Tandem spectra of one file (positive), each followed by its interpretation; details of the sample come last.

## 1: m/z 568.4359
strong (>30%): 74.0970
medium (5-30%): 57.0706 [C4H9+]
weak (<5%): 75.1003
Annotation: The ion is C36H58NO4+. RT = 625 s

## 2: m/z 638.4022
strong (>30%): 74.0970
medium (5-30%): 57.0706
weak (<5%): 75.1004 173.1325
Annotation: Unknown. RT = 627 s

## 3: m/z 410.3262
strong (>30%): 69.0706 [C5H9+] 74.0971 81.0704 [C6H9+] 95.0860 [C7H11+] 109.1014 [C8H13+] 307.2628 [C20H35O2+]
medium (5-30%): 57.0705 [C4H9+] 71.0862 [C5H11+] 107.0859 [C8H11+] 217.1113
Annotation: The ion is C24H44NO4+. RT = 631 s

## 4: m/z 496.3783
strong (>30%): 74.0970 [C4H12N+]
medium (5-30%): 57.0706 [C4H9+] 89.0602 133.0860
weak (<5%): 75.1003 95.0860 [C7H11+] 109.1015 [C8H13+]
Annotation: The ion is C32H50NO3+. RT = 632 s

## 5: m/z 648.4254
strong (>30%): 74.0970
medium (5-30%): 57.0706 [C4H9+] 173.1324 187.1116 [C13H15O+] 191.1794 [C14H23+] 253.1950 [C19H25+] 315.1946
weak (<5%): 109.1014 [C8H13+]
Annotation: The ion is C40H58NO6+. RT = 634 s

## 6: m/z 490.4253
strong (>30%): 74.0970 283.1690
medium (5-30%): 57.0706 [C4H9+] 223.1114 265.1583
weak (<5%): 284.1722
Annotation: The ion is C31H56NO3+. RT = 636 s

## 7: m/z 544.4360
strong (>30%): 74.0970
medium (5-30%): 57.0705 [C4H9+] 191.1794 [C14H23+] 217.8792
weak (<5%): 95.0858 [C7H11+] 109.1010 [C8H13+] 135.1164
Annotation: The ion is C34H58NO4+. RT = 639 s

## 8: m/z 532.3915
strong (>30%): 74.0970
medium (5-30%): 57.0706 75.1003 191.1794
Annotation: No annotation. RT = 645 s

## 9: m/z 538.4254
strong (>30%): 74.0970
medium (5-30%): 57.0706 [C4H9+] 89.0602 133.0856
weak (<5%): 75.1003 216.7923
Annotation: The ion is C35H56NO3+. RT = 646 s

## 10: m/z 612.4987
strong (>30%): 74.0970
medium (5-30%): 57.0705 [C4H9+] 89.0602 133.0858 191.1793 [C14H23+]
weak (<5%): 75.1003
Annotation: The ion is C39H66NO4+. RT = 647 s

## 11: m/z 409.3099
strong (>30%): 69.0705 [C5H9+] 266.1663 [C19H22O+•] 267.1739 [C19H23O+] 391.2993 [C28H39O+ (loss of H2O)]
medium (5-30%): 74.0971 81.0704 [C6H9+] 83.0860 [C6H11+] 227.1432 [C16H19O+] 268.1777 392.3025
Annotation: The ion is C28H41O2+. Class: Steroids and steroid derivatives. RT = 648 s.
Ranked candidates for C28H40O2 [M+H]+: CC(C)C(C)C=CC(C)C1CCC2=C3C=CC4=CC(=O)CCC4(C)C3(O)CCC21C (10%); CC(C)C(C)C=CC(C)C1CC(O)C2C3=C(CCC12C)C1(C)CCC=CC1=CC3=O (in silico) (4%); CC(C)C(C)C=CC(C)C1CCC2(O)C3=CC=C4CC(=O)CCC4(C)C3=CCC12C (in silico) (3%); not listed (83%)

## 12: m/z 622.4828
strong (>30%): 74.0970
medium (5-30%): 57.0706 [C4H9+] 191.1795 [C14H23+]
weak (<5%): 95.0861 [C7H11+]
Annotation: The ion is C40H64NO4+. Class: Prenol lipids. RT = 658 s

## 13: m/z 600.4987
strong (>30%): 74.0970
medium (5-30%): 57.0706 [C4H9+] 81.0704 [C6H9+] 89.0602 95.0858 [C7H11+] 109.1015 [C8H13+] 121.1012 133.0861 183.1014 [C10H15O3+] 191.1795 [C14H23+]
Annotation: The ion is C38H66NO4+. RT = 659 s

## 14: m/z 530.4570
strong (>30%): 74.0970
medium (5-30%): 57.0706 [C4H9+] 191.1793 [C14H23+]
weak (<5%): 75.1005
Annotation: The ion is C34H60NO3+. RT = 662 s

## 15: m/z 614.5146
strong (>30%): 74.0970
medium (5-30%): 57.0705 [C4H9+] 89.0602 95.0858 [C7H11+] 109.1014 [C8H13+] 133.0859 191.1792 [C14H23+] 502.3647
weak (<5%): 75.1002 135.1168
Annotation: The ion is C39H68NO4+. RT = 665 s

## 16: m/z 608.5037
strong (>30%): 74.0970
medium (5-30%): 57.0706 [C4H9+] 95.0859 [C7H11+] 191.1794 [C14H23+]
Annotation: The ion is C40H66NO3+. RT = 666 s

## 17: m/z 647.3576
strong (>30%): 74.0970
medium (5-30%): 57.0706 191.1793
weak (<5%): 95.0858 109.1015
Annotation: No confident match or formula. RT = 669 s

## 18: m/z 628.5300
strong (>30%): 74.0970
medium (5-30%): 57.0706 [C4H9+] 89.0602 191.1793 [C14H23+] 285.2212 [C20H29O+]
weak (<5%): 75.1003 95.0860 [C7H11+] 303.2322 [C20H31O2+]
Annotation: The ion is C40H70NO4+. RT = 670 s

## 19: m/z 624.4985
strong (>30%): 74.0970
medium (5-30%): 57.0705 [C4H9+] 191.1791 [C14H23+]
weak (<5%): 75.1003 95.0859 [C7H11+]
Annotation: The ion is C40H66NO4+. RT = 672 s

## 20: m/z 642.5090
strong (>30%): 74.0970
medium (5-30%): 57.0705 [C4H9+] 89.0602 191.1792 [C14H23+] 299.2003 [C20H27O2+] 300.2036
weak (<5%): 75.1003 95.0858 [C7H11+] 373.1438
Annotation: The ion is C40H68NO5+. RT = 674 s

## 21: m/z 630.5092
strong (>30%): 74.0970
medium (5-30%): 57.0705 [C4H9+] 95.0859 [C7H11+] 191.1794 [C14H23+] 243.2101 [C18H27+] 271.2053 [C19H27O+]
weak (<5%): 109.1015 [C8H13+] 121.1012 216.9277 299.2003 [C20H27O2+]
Annotation: The ion is C39H68NO5+. RT = 676 s

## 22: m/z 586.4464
strong (>30%): 74.0970 191.1795 [C14H23+]
medium (5-30%): 57.0705 [C4H9+] 81.0705 [C6H9+] 95.0861 [C7H11+] 107.0858 [C8H11+] 109.1014 [C8H13+] 121.1013 133.1012 215.1792 [C16H23+]
Annotation: The ion is C36H60NO5+. RT = 677 s

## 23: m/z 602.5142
strong (>30%): 74.0970
medium (5-30%): 57.0705 [C4H9+] 81.0703 [C6H9+] 95.0859 [C7H11+] 107.0859 [C8H11+] 109.1014 [C8H13+] 121.1014 133.1011 135.1168 191.1792 [C14H23+]
Annotation: The ion is C38H68NO4+. RT = 677 s

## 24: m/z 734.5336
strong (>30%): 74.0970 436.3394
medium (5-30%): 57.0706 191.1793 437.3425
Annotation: No confident match or formula. RT = 681 s

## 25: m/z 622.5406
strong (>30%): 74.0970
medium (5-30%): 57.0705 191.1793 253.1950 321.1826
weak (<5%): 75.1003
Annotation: Unassigned. RT = 682 s

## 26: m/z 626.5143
strong (>30%): 74.0970
medium (5-30%): 57.0705 [C4H9+] 89.0602 95.0858 [C7H11+] 133.0858 191.1795 [C14H23+]
weak (<5%): 75.1003 81.0704 [C6H9+] 109.1015 [C8H13+] 123.1169
Annotation: The ion is C40H68NO4+. RT = 688 s

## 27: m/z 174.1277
strong (>30%): 174.1276 [C12H16N+ (precursor)]
medium (5-30%): 118.0653 [C8H8N+ (loss of C4H8)] 132.0807 [C9H10N+ (loss of C3H6)] 145.0882 148.0967
weak (<5%): 73.0288 102.0915 119.0857 [C9H11+ (loss of C3H5N)] 158.0957 [C11H12N+ (loss of CH4)] 159.1041 [C11H13N+•]
Annotation: C12H16N+; most likely C12H15N as [M+H]+. No structure assigned. RT = 699 s.
Ranked candidates for C12H15N [M+H]+: 2,2,4-Trimethyl-1,2-dihydroquinoline, CC1=CC(C)(C)Nc2ccccc21 (28%); not listed (72%)

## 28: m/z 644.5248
strong (>30%): 74.0970
medium (5-30%): 57.0705 [C4H9+] 89.0602 95.0858 [C7H11+] 191.1794 [C14H23+]
weak (<5%): 81.0704 [C6H9+] 109.1014 [C8H13+] 133.0858
Annotation: The ion is C40H70NO5+. RT = 699 s

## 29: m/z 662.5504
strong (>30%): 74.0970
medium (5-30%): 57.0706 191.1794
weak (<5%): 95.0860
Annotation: Unassigned. RT = 704 s

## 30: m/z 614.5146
strong (>30%): 74.0970 89.0602
medium (5-30%): 57.0706 [C4H9+] 75.1002 81.0704 [C6H9+] 95.0860 [C7H11+] 109.1015 [C8H13+] 133.0861 191.1793 [C14H23+] 216.7648
Annotation: The ion is C39H68NO4+. RT = 705 s

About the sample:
Source given for the study: environmental samples
Acquired on: Q Exactive HF
Preparation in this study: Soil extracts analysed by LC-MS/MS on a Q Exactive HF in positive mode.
Method: positive mode LC-MS/MS, Q Exactive HF
Setting: forest
Material: forest soil
Project: Tuebingen Forest Soil Meta-Metabolome
Tags: Soil, Meta-Metabolome
